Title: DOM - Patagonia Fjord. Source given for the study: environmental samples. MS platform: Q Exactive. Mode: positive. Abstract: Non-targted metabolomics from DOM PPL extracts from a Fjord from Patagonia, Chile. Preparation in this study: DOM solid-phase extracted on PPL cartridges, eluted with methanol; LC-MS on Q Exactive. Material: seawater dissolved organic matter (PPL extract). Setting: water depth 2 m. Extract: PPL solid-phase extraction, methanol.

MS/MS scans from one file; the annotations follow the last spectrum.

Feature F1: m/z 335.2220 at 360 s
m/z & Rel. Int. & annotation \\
85.0649 & 508 & C5H9O+ \\
93.0699 & 386 & C7H9+ \\
95.0855 & 301 & C7H11+ \\
99.0440 & 616 & C5H7O2+ \\
105.0699 & 284 & C8H9+ \\
107.0855 & 389 & C8H11+ \\
109.0648 & 415 & C7H9O+ \\
123.0804 & 477 &  \\
125.0961 & 1000 & C8H13O+ \\
133.1011 & 301 &  \\
151.1117 & 461 & C10H15O+ \\
159.1168 & 329 & C12H15+ \\
189.1274 & 290 & C13H17O+ \\
317.2117 & 466 & C20H29O3+ (loss of H2O) \\
Feature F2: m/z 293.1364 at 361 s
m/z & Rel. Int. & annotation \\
93.0699 & 102 & C7H9+ \\
99.0441 & 260 & C5H7O2+ \\
101.0597 & 142 & C5H9O2+ \\
107.0855 & 104 & C8H11+ \\
109.0648 & 116 & C7H9O+ \\
123.0804 & 141 &  \\
125.0961 & 295 & C8H13O+ \\
127.0753 & 94 & C7H11O2+ \\
135.0804 & 117 &  \\
165.0910 & 98 & C10H13O2+ \\
175.1118 & 128 & C12H15O+ \\
235.0943 & 161 & C11H16NaO4+ (loss of C3H6O) \\
275.1639 & 120 &  \\
293.1361 & 1000 & C14H22NaO5+ precursor \\
Feature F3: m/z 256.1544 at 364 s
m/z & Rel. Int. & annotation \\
81.0700 & 725 & C6H9+ \\
82.0734 & 181 &  \\
95.0855 & 123 & C7H11+ \\
98.0964 & 258 &  \\
109.0647 & 91 & C7H9O+ \\
111.0440 & 1000 & C6H7O2+ \\
111.0804 & 389 & C7H11O+ \\
121.1011 & 141 &  \\
123.1168 & 967 & C9H15+ \\
124.1202 & 442 &  \\
154.1590 & 78 & C10H20N+ \\
193.1223 & 219 & C12H17O2+ (loss of CH5NO2) \\
221.1173 & 142 & C13H17O3+ (loss of H2O + NH3) \\
239.1278 & 430 & C13H19O4+ (loss of NH3) \\

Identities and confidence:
F1 (335.2220): Composition C20H31O4+; not identified further.
F2 (293.1364): Composition C14H22NaO5+; not identified further. This ion alone may not settle the call. Estimated probability 0.98.
F3 (256.1544): Composition C13H22NO4+; not identified further.
